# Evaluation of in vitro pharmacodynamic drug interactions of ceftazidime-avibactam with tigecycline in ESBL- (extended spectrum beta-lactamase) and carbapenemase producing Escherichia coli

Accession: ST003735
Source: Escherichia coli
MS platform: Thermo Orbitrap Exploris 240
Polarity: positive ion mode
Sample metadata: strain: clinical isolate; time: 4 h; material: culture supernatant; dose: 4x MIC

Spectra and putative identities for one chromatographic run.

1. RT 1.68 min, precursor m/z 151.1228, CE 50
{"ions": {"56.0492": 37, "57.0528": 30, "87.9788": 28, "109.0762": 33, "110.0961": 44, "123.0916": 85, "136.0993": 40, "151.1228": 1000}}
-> The ion is C9H15N2+. Confidence 0.99.
Peak assignments: 151.1228 C9H15N2+ precursor; 136.0993 C8H12N2+•; 123.0916 C7H11N2+ loss of C2H4; 110.0961 C7H12N+ loss of C2H3N; 109.0762 C6H9N2+ loss of C3H6; 56.0492 C3H6N+ loss of C6H9N

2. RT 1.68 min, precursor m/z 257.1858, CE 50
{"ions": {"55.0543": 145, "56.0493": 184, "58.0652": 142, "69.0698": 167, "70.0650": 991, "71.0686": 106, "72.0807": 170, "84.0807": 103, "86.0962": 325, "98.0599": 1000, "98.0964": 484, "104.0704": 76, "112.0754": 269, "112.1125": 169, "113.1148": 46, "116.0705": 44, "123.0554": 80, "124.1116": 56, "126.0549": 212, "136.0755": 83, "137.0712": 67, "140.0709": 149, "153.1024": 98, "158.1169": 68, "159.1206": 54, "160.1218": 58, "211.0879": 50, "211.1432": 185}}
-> The ion is C13H25N2O3+. Likely class: Carboxylic acids and derivatives. Confidence 0.97.
Peak assignments: 211.1432 C11H19N2O2+ loss of C2H6O; 158.1169 C8H16NO2+ loss of C5H9NO; 153.1024 C8H13N2O+; 140.0709 C7H10NO2+; 137.0712 C7H9N2O+; 136.0755 C8H10NO+; 126.0549 C6H8NO2+; 124.1116 C8H14N+; 123.0554 C6H7N2O+; 116.0705 C5H10NO2+; 112.1125 C7H14N+; 112.0754 C6H10NO+; 104.0704 C4H10NO2+; 98.0964 C6H12N+; 98.0599 C5H8NO+; 86.0962 C5H12N+; 84.0807 C5H10N+; 72.0807 C4H10N+; 70.0650 C4H8N+; 69.0698 C5H9+; 58.0652 C3H8N+; 56.0493 C3H6N+; 55.0543 C4H7+

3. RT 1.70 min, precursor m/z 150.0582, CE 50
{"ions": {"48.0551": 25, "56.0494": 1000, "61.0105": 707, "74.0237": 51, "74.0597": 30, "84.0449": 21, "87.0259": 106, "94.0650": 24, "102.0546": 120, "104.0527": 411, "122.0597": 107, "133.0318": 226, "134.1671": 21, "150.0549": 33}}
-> Putatively Methionine (C5H11NO2S, [M+H]+): CSCCC(N)C(=O)O. Class: Carboxylic acids and derivatives.
Peak assignments: 133.0318 C5H9O2S+ loss of NH3; 104.0527 C4H10NS+ loss of CH2O2; 102.0546 C4H8NO2+ loss of CH4S; 87.0259 C4H7S+ loss of CH5NO2; 84.0449 C4H6NO+ loss of CH6OS; 74.0597 C3H8NO+ loss of C2H4OS; 74.0237 C2H4NO2+ loss of C3H8S; 61.0105 C2H5S+ loss of C3H7NO2; 56.0494 C3H6N+ loss of C2H6O2S

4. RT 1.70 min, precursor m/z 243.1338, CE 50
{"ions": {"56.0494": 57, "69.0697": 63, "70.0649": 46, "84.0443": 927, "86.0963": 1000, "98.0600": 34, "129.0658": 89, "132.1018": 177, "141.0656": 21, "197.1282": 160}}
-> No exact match. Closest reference: Pyroglutamylvaline, CC(C)C(NC(=O)C1CCC(=O)N1)C(=O)O ([M+H]+ 229.1183), shifted by +14.0157 (+CH2). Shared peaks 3, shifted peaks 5. So [M+H]+ of C11H18N2O4. Probably one more CH2 (methylated form or homolog); the site is not known. Treat the relationship as a lead only.
Peak assignments: 197.1282 C10H17N2O2+ loss of CH2O2; 132.1018 C6H14NO2+; 129.0658 C5H9N2O2+; 98.0600 C5H8NO+; 86.0963 C5H12N+; 84.0443 C4H6NO+; 70.0649 C4H8N+; 69.0697 C5H9+; 56.0494 C3H6N+

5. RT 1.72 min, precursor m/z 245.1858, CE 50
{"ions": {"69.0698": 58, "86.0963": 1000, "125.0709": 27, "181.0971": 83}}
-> The ion is C12H25N2O3+. May be an in-source fragment. Confidence 1.00.
Peak assignments: 86.0963 C5H12N+; 69.0698 C5H9+

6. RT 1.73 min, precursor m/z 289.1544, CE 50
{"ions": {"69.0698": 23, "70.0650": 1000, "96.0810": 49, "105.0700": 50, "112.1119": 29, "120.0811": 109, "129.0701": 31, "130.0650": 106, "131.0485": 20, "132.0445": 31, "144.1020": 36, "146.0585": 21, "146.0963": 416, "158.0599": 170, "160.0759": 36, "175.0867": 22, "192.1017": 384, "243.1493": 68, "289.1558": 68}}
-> Ion C16H21N2O3+, likely [M+H]+ of C16H20N2O3; structure open. Likely class: Carboxylic acids and derivatives. Confidence 0.93.
Peak assignments: 289.1558 C16H21N2O3+ precursor; 243.1493 C15H19N2O+ loss of CH2O2; 192.1017 C11H14NO2+ loss of C5H7NO; 158.0599 C10H8NO+; 146.0963 C10H12N+; 130.0650 C9H8N+; 120.0811 C8H10N+; 105.0700 C8H9+; 96.0810 C6H10N+; 70.0650 C4H8N+

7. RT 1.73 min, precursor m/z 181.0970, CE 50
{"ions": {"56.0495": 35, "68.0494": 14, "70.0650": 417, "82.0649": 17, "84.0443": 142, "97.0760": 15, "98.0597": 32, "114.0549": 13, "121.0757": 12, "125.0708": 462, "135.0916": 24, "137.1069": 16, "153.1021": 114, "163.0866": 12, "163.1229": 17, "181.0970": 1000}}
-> The ion is C9H13N2O2+. Confidence 0.99.
Peak assignments: 181.0970 C9H13N2O2+ precursor; 153.1021 C8H13N2O+ loss of CO; 135.0916 C8H11N2+ loss of CH2O2; 125.0708 C6H9N2O+ loss of C3H4O; 98.0597 C5H8NO+ loss of C4H5NO; 84.0443 C4H6NO+ loss of C5H7NO; 70.0650 C4H8N+; 56.0495 C3H6N+

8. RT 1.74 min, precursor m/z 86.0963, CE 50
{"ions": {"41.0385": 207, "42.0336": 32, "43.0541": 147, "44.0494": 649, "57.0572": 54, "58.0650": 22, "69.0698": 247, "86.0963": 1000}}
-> The ion is C5H12N+. May be an in-source fragment. Confidence 1.00.
Peak assignments: 86.0963 C5H12N+ precursor; 69.0698 C5H9+ loss of NH3; 44.0494 C2H6N+ loss of C3H6; 43.0541 C3H7+ loss of C2H5N; 42.0336 C2H4N+ loss of C3H8; 41.0385 C3H5+ loss of C2H7N

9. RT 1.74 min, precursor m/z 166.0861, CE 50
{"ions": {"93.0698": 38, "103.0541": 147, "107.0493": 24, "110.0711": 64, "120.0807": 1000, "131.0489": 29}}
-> Neutral formula C9H11NO2 ([M+H]+); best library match Phenylalanine, SMILES NC(Cc1ccccc1)C(=O)O. Stereochemistry is not determined.
Peak assignments: 131.0489 C9H7O+ loss of H2O + NH3; 120.0807 C8H10N+ loss of CH2O2; 107.0493 C7H7O+ loss of C2H5NO; 103.0541 C8H7+ loss of CH5NO2; 93.0698 C7H9+ loss of C2H3NO2

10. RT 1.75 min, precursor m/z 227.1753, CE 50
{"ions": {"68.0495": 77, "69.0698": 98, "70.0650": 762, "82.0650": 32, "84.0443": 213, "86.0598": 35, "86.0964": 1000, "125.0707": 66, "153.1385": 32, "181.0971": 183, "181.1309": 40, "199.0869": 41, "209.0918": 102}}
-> The ion is C12H23N2O2+. Likely class: Carboxylic acids and derivatives. Confidence 0.99.
Peak assignments: 125.0707 C6H9N2O+; 86.0964 C5H12N+; 84.0443 C4H6NO+; 70.0650 C4H8N+; 69.0698 C5H9+; 68.0495 C4H6N+

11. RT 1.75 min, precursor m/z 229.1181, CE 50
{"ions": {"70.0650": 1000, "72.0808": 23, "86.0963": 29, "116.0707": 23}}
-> Ion C10H17N2O4+, likely [M+H]+ of C10H16N2O4; structure open. Likely class: Carboxylic acids and derivatives. Confidence 0.95.
Peak assignments: 70.0650 C4H8N+

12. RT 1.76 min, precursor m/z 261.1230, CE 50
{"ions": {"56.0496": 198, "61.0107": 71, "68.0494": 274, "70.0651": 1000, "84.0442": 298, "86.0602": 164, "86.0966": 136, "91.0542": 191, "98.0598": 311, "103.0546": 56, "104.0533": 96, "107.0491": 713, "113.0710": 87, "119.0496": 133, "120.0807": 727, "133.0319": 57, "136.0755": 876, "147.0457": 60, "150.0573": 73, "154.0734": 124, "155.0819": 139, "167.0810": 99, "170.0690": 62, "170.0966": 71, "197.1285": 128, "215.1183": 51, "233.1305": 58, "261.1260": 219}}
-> Formula C14H16N2O3, ion [M+H]+. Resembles cyclo(tyrosyl-prolyl) (O=C1C(Cc2ccc(O)cc2)N=C(O)C2CCCN12) but not peak for peak; possibly an isomer.
Peak assignments: 261.1260 C14H17N2O3+ precursor; 155.0819 C7H11N2O2+; 154.0734 C7H10N2O2+•; 136.0755 C8H10NO+; 119.0496 C8H7O+; 113.0710 C5H9N2O+; 107.0491 C7H7O+; 98.0598 C5H8NO+; 70.0651 C4H8N+

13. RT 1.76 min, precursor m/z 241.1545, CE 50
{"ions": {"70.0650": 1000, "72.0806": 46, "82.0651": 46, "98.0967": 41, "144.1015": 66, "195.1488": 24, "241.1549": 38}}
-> Level 3: related to the [M+H]+ ion of Pro-ile, CCC(C)C(NC(=O)C1CCCN1)C(=O)O, with +C (+12.0000 Da). 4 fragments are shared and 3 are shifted. Formula C12H20N2O3, [M+H]+. The link is tentative.
Peak assignments: 241.1549 C12H21N2O3+ precursor; 195.1488 C11H19N2O+ loss of CH2O2; 144.1015 C7H14NO2+ loss of C5H7NO; 98.0967 C6H12N+; 82.0651 C5H8N+; 72.0806 C4H10N+; 70.0650 C4H8N+

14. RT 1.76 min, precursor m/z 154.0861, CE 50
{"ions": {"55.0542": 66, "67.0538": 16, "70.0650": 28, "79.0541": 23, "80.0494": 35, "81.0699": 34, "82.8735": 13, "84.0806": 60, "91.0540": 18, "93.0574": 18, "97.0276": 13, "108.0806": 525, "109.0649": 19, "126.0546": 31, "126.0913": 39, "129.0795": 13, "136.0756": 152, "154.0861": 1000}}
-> The ion is C8H12NO2+. Confidence 1.00.
Ranked candidates for C8H11NO2 [M+H]+: 3-pyrrolidin-1-yl-2H-furan-5-one, O=C1C=C(N2CCCC2)CO1 0.13; none of these 0.87
Peak assignments: 154.0861 C8H12NO2+ precursor; 136.0756 C8H10NO+ loss of H2O; 126.0913 C7H12NO+ loss of CO; 126.0546 C6H8NO2+ loss of C2H4; 108.0806 C7H10N+ loss of CH2O2; 84.0806 C5H10N+ loss of C3H2O2; 81.0699 C6H9+ loss of C2H3NO2; 80.0494 C5H6N+ loss of C3H6O2; 79.0541 C6H7+ loss of C2H5NO2; 70.0650 C4H8N+ loss of C4H4O2; 55.0542 C4H7+ loss of C4H5NO2

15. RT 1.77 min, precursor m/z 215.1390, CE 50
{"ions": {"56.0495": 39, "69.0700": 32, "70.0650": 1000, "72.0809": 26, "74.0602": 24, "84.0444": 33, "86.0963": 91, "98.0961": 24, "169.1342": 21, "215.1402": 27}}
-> Formula C10H18N2O3, ion [M+H]+. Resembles H-Pro-Val-OH (CC(C)C(NC(=O)C1CCCN1)C(=O)O) but not peak for peak; possibly an isomer.
Peak assignments: 215.1402 C10H19N2O3+ precursor; 169.1342 C9H17N2O+ loss of CH2O2; 86.0963 C5H12N+; 84.0444 C4H6NO+; 74.0602 C3H8NO+; 72.0809 C4H10N+; 70.0650 C4H8N+; 69.0700 C5H9+

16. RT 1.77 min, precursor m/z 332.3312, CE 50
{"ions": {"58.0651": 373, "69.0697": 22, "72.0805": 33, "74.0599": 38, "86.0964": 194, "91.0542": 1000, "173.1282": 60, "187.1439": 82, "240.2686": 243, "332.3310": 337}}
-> [M]+ of C23H42N: Benzyl-dimethyl-tetradecylammonium, CCCCCCCCCCCCCC[N+](C)(C)Cc1ccccc1, or an isomer much like it. Likely class: Benzene and substituted derivatives. Confidence 0.93.
Ranked candidates for C23H42N [M]+: Benzyl-dimethyl-tetradecylammonium, CCCCCCCCCCCCCC[N+](C)(C)Cc1ccccc1 0.93; none of these 0.07
Peak assignments: 332.3310 C23H42N+ precursor; 240.2686 C16H34N+ loss of C7H8; 91.0542 C7H7+; 86.0964 C5H12N+; 58.0651 C3H8N+

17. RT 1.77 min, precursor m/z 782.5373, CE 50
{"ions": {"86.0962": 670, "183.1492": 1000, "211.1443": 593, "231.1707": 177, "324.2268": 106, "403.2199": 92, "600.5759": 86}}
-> Unassigned.

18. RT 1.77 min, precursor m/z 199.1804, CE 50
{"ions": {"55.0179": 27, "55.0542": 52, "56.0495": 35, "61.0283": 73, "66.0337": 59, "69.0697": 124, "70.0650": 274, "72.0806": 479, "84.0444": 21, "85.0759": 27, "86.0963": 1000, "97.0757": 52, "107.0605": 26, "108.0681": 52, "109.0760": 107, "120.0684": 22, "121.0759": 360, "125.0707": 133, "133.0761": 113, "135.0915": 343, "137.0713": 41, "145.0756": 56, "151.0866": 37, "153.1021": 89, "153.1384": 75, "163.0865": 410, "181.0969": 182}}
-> The ion is C11H23N2O+. May be an in-source fragment. Confidence 0.95.
Peak assignments: 153.1384 C9H17N2+ loss of C2H6O; 109.0760 C6H9N2+ loss of C5H14O; 97.0757 C5H9N2+; 86.0963 C5H12N+; 72.0806 C4H10N+; 70.0650 C4H8N+; 69.0697 C5H9+; 66.0337 C4H4N+; 55.0542 C4H7+

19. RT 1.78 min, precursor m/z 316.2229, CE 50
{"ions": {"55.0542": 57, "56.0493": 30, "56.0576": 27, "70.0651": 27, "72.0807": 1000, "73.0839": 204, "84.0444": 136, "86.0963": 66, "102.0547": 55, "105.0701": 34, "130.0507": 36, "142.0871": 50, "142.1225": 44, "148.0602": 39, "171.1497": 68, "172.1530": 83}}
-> Ion C15H30N3O4+, likely [M+H]+ of C15H29N3O4; structure open. Confidence 0.97.
Ranked candidates for C15H29N3O4 [M+H]+: CC(C)C(N)C(=O)NC(C(=O)NC(C(=O)O)C(C)C)C(C)C 0.30; none of these 0.70
Peak assignments: 171.1497 C9H19N2O+; 142.1225 C8H16NO+; 142.0871 C7H12NO2+; 102.0547 C4H8NO2+; 86.0963 C5H12N+; 84.0444 C4H6NO+; 72.0807 C4H10N+; 55.0542 C4H7+

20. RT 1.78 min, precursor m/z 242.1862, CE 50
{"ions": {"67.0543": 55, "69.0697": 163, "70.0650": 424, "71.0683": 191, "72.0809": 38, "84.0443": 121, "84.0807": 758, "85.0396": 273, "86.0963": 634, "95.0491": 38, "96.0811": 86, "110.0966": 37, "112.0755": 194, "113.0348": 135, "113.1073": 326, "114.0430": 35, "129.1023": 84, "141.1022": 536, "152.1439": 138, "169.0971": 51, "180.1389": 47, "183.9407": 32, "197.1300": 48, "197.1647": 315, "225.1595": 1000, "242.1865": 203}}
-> Ion C12H24N3O2+, likely [M+H]+ of C12H23N3O2; structure open. Confidence 0.72.
Ranked candidates for C12H23N3O2 [M+H]+: 3-(4-aminobutyl)-6-(2-methylpropyl)piperazine-2,5-dione, CC(C)CC1NC(=O)C(CCCCN)NC1=O 0.34; 3-(4-aminobutyl)-6-[(2S)-butan-2-yl]piperazine-2,5-dione, CCC(C)C1NC(=O)C(CCCCN)NC1=O (in silico) 0.12; none of these 0.54
Peak assignments: 242.1865 C12H24N3O2+ precursor; 225.1595 C12H21N2O2+ loss of NH3; 197.1647 C11H21N2O+ loss of CH3NO; 180.1389 C11H18NO+ loss of CH6N2O; 169.0971 C8H13N2O2+ loss of C4H11N; 152.1439 C10H18N+ loss of C2H6N2O2; 141.1022 C7H13N2O+; 129.1023 C6H13N2O+; 113.1073 C6H13N2+; 113.0348 C4H5N2O2+; 112.0755 C6H10NO+; 96.0811 C6H10N+; 86.0963 C5H12N+; 85.0396 C3H5N2O+; 84.0807 C5H10N+; 84.0443 C4H6NO+; 70.0650 C4H8N+; 69.0697 C5H9+; 67.0543 C5H7+

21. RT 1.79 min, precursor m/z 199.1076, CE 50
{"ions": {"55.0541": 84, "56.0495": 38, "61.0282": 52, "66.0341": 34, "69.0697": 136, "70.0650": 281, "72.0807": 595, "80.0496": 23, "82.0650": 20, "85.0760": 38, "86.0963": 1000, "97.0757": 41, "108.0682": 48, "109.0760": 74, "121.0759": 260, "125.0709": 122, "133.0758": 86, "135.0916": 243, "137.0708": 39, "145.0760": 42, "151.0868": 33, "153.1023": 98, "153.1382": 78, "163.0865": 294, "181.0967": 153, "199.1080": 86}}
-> The ion is C9H15N2O3+. Confidence 1.00.
Peak assignments: 199.1080 C9H15N2O3+ precursor; 181.0967 C9H13N2O2+ loss of H2O; 163.0865 C9H11N2O+ loss of 2 H2O; 153.1023 C8H13N2O+ loss of CH2O2; 145.0760 C9H9N2+ loss of 3 H2O; 135.0916 C8H11N2+ loss of CH2O2 + H2O; 133.0758 C8H9N2+ loss of CH6O3; 125.0709 C6H9N2O+ loss of C3H6O2; 121.0759 C7H9N2+ loss of C2H6O3; 109.0760 C6H9N2+ loss of C3H6O3; 97.0757 C5H9N2+; 86.0963 C5H12N+; 72.0807 C4H10N+; 70.0650 C4H8N+; 69.0697 C5H9+; 61.0282 C2H5O2+; 55.0541 C4H7+

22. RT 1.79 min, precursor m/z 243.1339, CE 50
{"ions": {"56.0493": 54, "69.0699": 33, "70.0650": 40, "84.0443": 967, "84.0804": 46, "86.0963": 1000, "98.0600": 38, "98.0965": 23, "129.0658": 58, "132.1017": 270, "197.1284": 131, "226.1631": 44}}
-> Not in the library, but it fragments like Pyroglutamylvaline (CC(C)C(NC(=O)C1CCC(=O)N1)C(=O)O) offset by +14.0157 = +CH2. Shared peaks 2, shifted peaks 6. Ion C11H19N2O4+, neutral C11H18N2O4. Suggests one more CH2 (methylated form or homolog). Treat the relationship as a lead only.
Peak assignments: 197.1284 C10H17N2O2+ loss of CH2O2; 132.1017 C6H14NO2+; 129.0658 C5H9N2O2+; 98.0600 C5H8NO+; 86.0963 C5H12N+; 84.0804 C5H10N+; 84.0443 C4H6NO+; 70.0650 C4H8N+; 69.0699 C5H9+; 56.0493 C3H6N+
